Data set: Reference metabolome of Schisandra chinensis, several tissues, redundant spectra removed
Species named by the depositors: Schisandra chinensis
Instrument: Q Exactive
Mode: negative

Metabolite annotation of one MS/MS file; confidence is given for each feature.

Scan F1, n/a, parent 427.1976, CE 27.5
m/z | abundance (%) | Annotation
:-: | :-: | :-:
427.1962 | 6 | C21H31O9- precursor
307.1549 | 18 | C17H23O5-
266.1469 | 8 | 
265.1446 | 100 | C15H21O4-
248.1377 | 5 | 
247.1339 | 72 | C15H19O3-
222.1584 | 6 | 
221.1548 | 83 | C14H21O2-
203.1441 | 26 | C14H19O-
179.0558 | 5 | C6H11O6-
119.0350 | 6 | C4H7O4-
113.0245 | 11 | C5H5O3-
101.0247 | 7 | C4H5O3-
89.0246 | 20 | C3H5O3-
85.0298 | 3 | 
73.0294 | 10 | C3H5O2-
71.0139 | 21 | C3H3O2-
59.0138 | 31 | C2H3O2-
Interpretation: Likely formula C21H32O9 ([M-H]-, ion C21H31O9-).

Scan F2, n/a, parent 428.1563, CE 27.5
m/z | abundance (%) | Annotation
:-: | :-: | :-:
267.1603 | 68 | C15H23O4-
265.1087 | 4 | 
237.1118 | 3 | 
223.0974 | 43 | C12H15O4-
179.1076 | 18 | C11H15O2-
179.0559 | 3 | 
161.0452 | 4 | 
135.1180 | 4 | C10H15-
119.0350 | 12 | C4H7O4-
113.0246 | 12 | C5H5O3-
101.0245 | 19 | C4H5O3-
96.9602 | 32 | 
89.0245 | 26 | C3H5O3-
85.0296 | 10 | C4H5O2-
84.0091 | 5 | C3H2NO2-
83.0504 | 4 | 
79.9575 | 3 | 
73.0296 | 4 | C3H5O2-
71.0139 | 25 | C3H3O2-
69.0617 | 11 | 
69.0575 | 11 | 
69.0345 | 9 | C4H5O-
59.0138 | 100 | C2H3O2-
57.0345 | 5 | C3H5O-
Interpretation: Ion formula probably C19H26NO10-.

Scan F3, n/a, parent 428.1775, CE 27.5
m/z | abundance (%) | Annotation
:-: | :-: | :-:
89.0244 | 4 | 
71.0138 | 4 | C3H3O2-
61.9884 | 100 | 
59.0138 | 6 | C2H3O2-
Interpretation: The ion is best explained as C16H30NO12-.

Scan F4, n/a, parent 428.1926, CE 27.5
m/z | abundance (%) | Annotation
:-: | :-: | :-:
267.1604 | 27 | C15H23O4-
267.1266 | 8 | 
266.1484 | 15 | 
249.1489 | 9 | 
231.1404 | 7 | C15H19O2-
219.2327 | 4 | 
205.1244 | 9 | C13H17O2-
179.0567 | 4 | C6H11O6-
168.0388 | 10 | 
167.0350 | 16 | C8H7O4-
161.0459 | 9 | C6H9O5-
153.0140 | 5 | 
152.0115 | 13 | C7H4O4-•
123.0458 | 5 | C7H7O2-
119.0350 | 17 | C4H7O4-
113.0247 | 24 | C5H5O3-
102.1064 | 4 | 
101.0245 | 44 | C4H5O3-
97.0659 | 4 | C6H9O-
97.0297 | 4 | C5H5O2-
96.9601 | 81 | 
89.0245 | 47 | C3H5O3-
87.0450 | 8 | C4H7O2-
85.0371 | 4 | 
85.0296 | 16 | C4H5O2-
83.0139 | 7 | C4H3O2-
73.0294 | 11 | C3H5O2-
72.0173 | 4 | 
71.0139 | 59 | C3H3O2-
59.0138 | 100 | C2H3O2-
Interpretation: Composition C20H30NO9-; not identified further.

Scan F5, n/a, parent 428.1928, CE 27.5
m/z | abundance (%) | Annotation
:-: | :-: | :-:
267.0883 | 15 | C13H15O6-
265.1441 | 10 | C15H21O4-
237.8232 | 9 | 
223.1335 | 9 | C13H19O3-
195.0662 | 14 | C10H11O4-
179.0560 | 23 | C6H11O6-
161.0454 | 13 | C6H9O5-
152.8379 | 9 | 
143.0353 | 8 | C6H7O4-
128.8845 | 6 | 
121.0297 | 8 | C7H5O2-
119.0350 | 39 | C4H7O4-
113.0244 | 21 | C5H5O3-
101.0246 | 43 | C4H5O3-
89.0245 | 77 | C3H5O3-
85.0295 | 12 | C4H5O2-
71.0139 | 67 | C3H3O2-
61.9882 | 10 | 
59.0138 | 100 | C2H3O2-
58.0059 | 7 | 
Interpretation: Composition C20H30NO9-; not identified further.

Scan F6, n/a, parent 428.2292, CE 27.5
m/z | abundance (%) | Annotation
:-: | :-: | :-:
426.5181 | 21 | 
385.2235 | 54 | C20H33O7- loss of HNCO
328.6784 | 25 | 
267.1608 | 100 | C15H23O4-
207.2659 | 21 | 
161.0458 | 84 | C6H9O5-
151.0037 | 34 | 
118.9580 | 26 | 
115.9212 | 27 | 
113.0250 | 27 | C5H5O3-
109.0199 | 22 | 
101.0245 | 69 | C4H5O3-
89.0247 | 30 | C3H5O3-
85.0297 | 32 | C4H5O2-
73.0296 | 33 | C3H5O2-
71.0138 | 65 | C3H3O2-
59.0138 | 91 | C2H3O2-
Interpretation: Ion formula probably C21H34NO8-.

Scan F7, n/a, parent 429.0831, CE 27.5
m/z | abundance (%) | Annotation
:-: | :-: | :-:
429.0831 | 99 | C21H17O10- precursor
286.0442 | 4 | 
285.0403 | 52 | C15H9O6-
284.0329 | 76 | C15H8O6-•
267.1606 | 6 | 
256.0353 | 14 | 
255.0301 | 100 | 
228.0385 | 5 | 
227.0352 | 90 | C13H7O4-
223.1708 | 3 | 
101.0245 | 4 | C4H5O3-
96.9601 | 6 | 
89.0245 | 6 | C3H5O3-
71.0138 | 6 | C3H3O2-
69.0631 | 7 | 
59.0138 | 10 | C2H3O2-
Interpretation: Likely formula C21H18O10 ([M-H]-, ion C21H17O10-).
Ranked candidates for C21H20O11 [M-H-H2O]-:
10% Kaempferol-3-O-glucoside, O=c1c(OC2OC(CO)C(O)C(O)C2O)c(-c2ccc(O)cc2)oc2cc(O)cc(O)c12
90% other

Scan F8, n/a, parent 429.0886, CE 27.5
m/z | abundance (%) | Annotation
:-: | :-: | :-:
429.0890 | 15 | C14H21O15- precursor
387.0790 | 16 | C12H19O14- loss of C2H2O
370.0697 | 14 | 
369.0678 | 100 | C12H17O13- loss of C2H4O2
352.0607 | 4 | 
351.0574 | 32 | C12H15O12- loss of C2H6O3
333.0465 | 14 | C12H13O11- loss of C2H8O4
315.0367 | 6 | C12H11O10-
307.0663 | 7 | 
289.0570 | 5 | C11H13O9-
271.0471 | 8 | C11H11O8-
256.0375 | 7 | 
255.0360 | 55 | C7H11O10-
254.8618 | 6 | 
237.0259 | 10 | C7H9O9-
227.0561 | 6 | C10H11O6-
225.0404 | 6 | C10H9O6-
213.0251 | 7 | C5H9O9-
201.0405 | 8 | C8H9O6-
195.0152 | 15 | C5H7O8-
193.0358 | 11 | C6H9O7-
191.0201 | 7 | C6H7O7-
177.0045 | 28 | C5H5O7-
173.0455 | 8 | C7H9O5-
169.0359 | 5 | C4H9O7-
151.0252 | 21 | C4H7O6-
149.0096 | 34 | C4H5O6-
147.0304 | 7 | C5H7O5-
137.0245 | 68 | C7H5O3-
136.9402 | 5 | 
111.0454 | 14 | C6H7O2-
109.0296 | 16 | C6H5O2-
99.0091 | 4 | C4H3O3-
93.0346 | 48 | C6H5O-
83.0503 | 5 | C5H7O-
73.0295 | 9 | C3H5O2-
Interpretation: Precursor ion composition C14H21O15-; no structure assigned.

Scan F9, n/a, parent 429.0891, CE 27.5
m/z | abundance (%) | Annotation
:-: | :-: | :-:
429.0895 | 19 | C14H21O15- precursor
387.0775 | 13 | C12H19O14- loss of C2H2O
370.0703 | 14 | 
369.0678 | 100 | C12H17O13- loss of C2H4O2
352.0591 | 4 | 
351.0569 | 27 | C12H15O12- loss of C2H6O3
333.0480 | 14 | 
315.0362 | 6 | C12H11O10-
307.0677 | 5 | C11H15O10-
289.0573 | 4 | C11H13O9-
271.0467 | 8 | C11H11O8-
256.0379 | 5 | 
255.0362 | 51 | C7H11O10-
237.0260 | 10 | C7H9O9-
227.0562 | 7 | C10H11O6-
225.0412 | 5 | C10H9O6-
213.0253 | 5 | C5H9O9-
201.0415 | 6 | C8H9O6-
195.0153 | 13 | C5H7O8-
193.0359 | 10 | C6H9O7-
191.0571 | 3 | 
191.0200 | 5 | C6H7O7-
177.0044 | 27 | C5H5O7-
173.0454 | 7 | C7H9O5-
169.0358 | 5 | C4H9O7-
151.0251 | 18 | C4H7O6-
149.0094 | 25 | C4H5O6-
147.0300 | 7 | C5H7O5-
137.0246 | 62 | C7H5O3-
127.0253 | 4 | 
111.0453 | 13 | C6H7O2-
109.0297 | 14 | C6H5O2-
93.0347 | 38 | C6H5O-
83.0502 | 5 | C5H7O-
78.9592 | 3 | 
73.0294 | 7 | C3H5O2-
Interpretation: The ion is best explained as C14H21O15-.

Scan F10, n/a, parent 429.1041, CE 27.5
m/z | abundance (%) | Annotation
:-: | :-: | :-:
429.1090 | 4 | C18H21O12- precursor
154.0228 | 3 | 
153.0195 | 100 | C7H5O4-
135.0090 | 19 | 
113.0247 | 3 | 
109.0296 | 38 | C6H5O2-
101.0245 | 6 | C4H5O3-
96.9602 | 7 | 
91.0190 | 4 | 
89.0245 | 4 | C3H5O3-
71.0139 | 7 | C3H3O2-
65.0397 | 5 | C5H5-
59.0138 | 7 | C2H3O2-
Interpretation: Likely formula C18H22O12 ([M-H]-, ion C18H21O12-).
Ranked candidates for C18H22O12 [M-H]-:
11% O=C1OCC2(O)COC(OC3C(Oc4ccc(O)c1c4)OC(CO)C(O)C3O)C2O (in silico)
89% other

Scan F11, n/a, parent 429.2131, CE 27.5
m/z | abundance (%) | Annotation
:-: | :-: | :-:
429.2132 | 100 | C21H33O9- precursor
309.8424 | 1 | 
282.0539 | 1 | 
267.1608 | 3 | C15H23O4-
251.1657 | 7 | C15H23O3-
249.1496 | 2 | C15H21O3-
207.1761 | 1 | 
153.0193 | 6 | C7H5O4-
136.8941 | 1 | 
135.0089 | 2 | 
119.0349 | 5 | C4H7O4-
113.0247 | 21 | C5H5O3-
109.0296 | 3 | C6H5O2-
101.0245 | 9 | C4H5O3-
99.0454 | 1 | C5H7O2-
99.0085 | 1 | C4H3O3-
96.9603 | 1 | 
95.0137 | 1 | C5H3O2-
89.0245 | 10 | C3H5O3-
85.0295 | 10 | C4H5O2-
83.0138 | 2 | C4H3O2-
73.0294 | 2 | C3H5O2-
72.9930 | 1 | C2HO3-
71.0139 | 17 | C3H3O2-
69.0347 | 7 | C4H5O-
59.0139 | 23 | C2H3O2-
57.0344 | 2 | C3H5O-
Interpretation: Likely formula C21H34O9 ([M-H]-, ion C21H33O9-).

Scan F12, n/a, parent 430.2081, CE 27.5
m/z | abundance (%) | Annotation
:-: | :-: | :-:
269.1758 | 5 | C15H25O4-
268.1633 | 8 | 
267.1603 | 3 | 
257.0817 | 4 | 
251.1646 | 4 | 
209.1184 | 26 | C12H17O3-
207.1392 | 7 | C13H19O2-
191.0569 | 10 | C7H11O6-
179.0559 | 7 | C6H11O6-
161.0455 | 10 | C6H9O5-
143.0353 | 4 | 
119.0350 | 11 | C4H7O4-
113.0245 | 19 | C5H5O3-
101.0245 | 28 | C4H5O3-
89.0246 | 40 | C3H5O3-
87.0087 | 4 | C3H3O3-
85.0297 | 15 | C4H5O2-
83.0140 | 6 | C4H3O2-
73.0295 | 7 | C3H5O2-
71.0138 | 42 | C3H3O2-
59.0138 | 100 | C2H3O2-
58.0058 | 4 | 
Interpretation: Composition C20H32NO9-; not identified further.

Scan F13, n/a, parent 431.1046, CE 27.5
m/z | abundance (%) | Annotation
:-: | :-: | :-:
191.0565 | 5 | C7H11O6-
137.0249 | 8 | C7H5O3-
125.0243 | 6 | C6H5O3-
93.0347 | 8 | C6H5O-
89.0245 | 3 | 
88.9881 | 100 | C2HO4-
60.9931 | 15 | CHO3-
59.0137 | 3 | 
Interpretation: Level 4: C14H23O15-.

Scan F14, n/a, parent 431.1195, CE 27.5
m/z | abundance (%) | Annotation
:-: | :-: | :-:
431.1194 | 22 | C18H23O12- precursor
138.0280 | 4 | 
137.0245 | 100 | C7H5O3-
93.0346 | 76 | C6H5O-
Interpretation: Likely formula C18H24O12 ([M-H]-, ion C18H23O12-).
Ranked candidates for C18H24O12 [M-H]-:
6% O=C(OC1OC(COC2OCC(O)C(O)C2O)C(O)C(O)C1O)c1ccc(O)cc1 (in silico)
4% O=C(O)c1ccc(OC2OC(COC3OCC(O)(CO)C3O)C(O)C(O)C2O)cc1
4% Apiosylglucosyl 4-hydroxybenzoate, O=C(OC1OC(COC2OCC(O)(CO)C2O)C(O)C(O)C1O)c1ccc(O)cc1
3% O=C(O)c1ccc(OC2OC(COC3OCC(O)C(O)C3O)C(O)C(O)C2O)cc1 (in silico)
83% other

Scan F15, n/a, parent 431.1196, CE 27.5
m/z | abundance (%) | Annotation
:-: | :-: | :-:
431.1196 | 100 | C18H23O12- precursor
413.1086 | 2 | 
313.0561 | 3 | C13H13O9-
289.0717 | 4 | C15H13O6-
179.0557 | 2 | 
169.0139 | 6 | C7H5O5-
168.0066 | 65 | C7H4O5-•
161.0244 | 3 | 
151.0401 | 5 | C8H7O3-
151.0031 | 3 | 
149.9960 | 30 | 
137.0245 | 3 | C7H5O3-
125.0246 | 67 | C6H5O3-
124.0168 | 25 | C6H4O3-•
123.0452 | 3 | C7H7O2-
123.0090 | 8 | 
113.0240 | 3 | C5H5O3-
109.0297 | 2 | 
101.0244 | 2 | 
97.0295 | 2 | 
89.0244 | 4 | C3H5O3-
83.0137 | 2 | 
81.0343 | 2 | 
73.0296 | 4 | C3H5O2-
71.0138 | 4 | C3H3O2-
69.0343 | 2 | 
59.0138 | 5 | C2H3O2-
57.0346 | 3 | C3H5O-
Interpretation: Likely formula C18H24O12 ([M-H]-, ion C18H23O12-).

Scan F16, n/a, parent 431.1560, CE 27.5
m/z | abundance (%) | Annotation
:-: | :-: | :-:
431.1560 | 100 | C19H27O11- precursor
269.1031 | 4 | C13H17O6-
196.0695 | 3 | 
195.0664 | 69 | C10H11O4-
151.0767 | 6 | C9H11O2-
151.0403 | 4 | C8H7O3-
136.0532 | 9 | C8H8O2-•
135.0453 | 14 | C8H7O2-
125.0247 | 7 | C6H5O3-
124.0164 | 2 | 
123.0452 | 5 | C7H7O2-
121.0298 | 2 | 
119.0504 | 4 | C8H7O-
108.0219 | 4 | 
85.0297 | 2 | 
71.0138 | 5 | C3H3O2-
69.0974 | 7 | 
59.0138 | 33 | C2H3O2-
Interpretation: Likely formula C19H28O11 ([M-H]-, ion C19H27O11-).

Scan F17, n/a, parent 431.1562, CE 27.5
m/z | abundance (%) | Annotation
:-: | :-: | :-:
431.1563 | 14 | C19H27O11- precursor
209.0822 | 14 | C11H13O4-
195.0666 | 8 | C10H11O4-
194.0591 | 5 | 
191.0560 | 4 | 
181.0869 | 3 | 
179.0351 | 4 | C9H7O4-
161.0457 | 6 | C6H9O5-
161.0251 | 5 | C9H5O3-
151.0404 | 4 | C8H7O3-
138.0560 | 4 | 
125.0246 | 17 | C6H5O3-
123.0454 | 3 | 
119.0351 | 8 | C4H7O4-
113.0245 | 9 | C5H5O3-
101.0245 | 13 | C4H5O3-
89.0245 | 15 | C3H5O3-
87.0088 | 6 | C3H3O3-
85.0296 | 8 | C4H5O2-
73.0296 | 5 | C3H5O2-
71.0138 | 23 | C3H3O2-
61.9883 | 11 | 
59.0138 | 100 | C2H3O2-
57.0345 | 4 | 
Interpretation: Composition C19H27O11-; not identified further.

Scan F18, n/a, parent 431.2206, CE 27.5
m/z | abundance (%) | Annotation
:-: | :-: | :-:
431.2205 | 4 | C21H36O7P- precursor
171.0065 | 4 | C3H8O6P-
152.9960 | 100 | C3H6O5P-
96.9697 | 6 | H2O4P-
78.9591 | 54 | O3P-
Interpretation: Lipid LPA 18:3 (C21H37O7P, [M-H]-); chains and positions are not fixed.
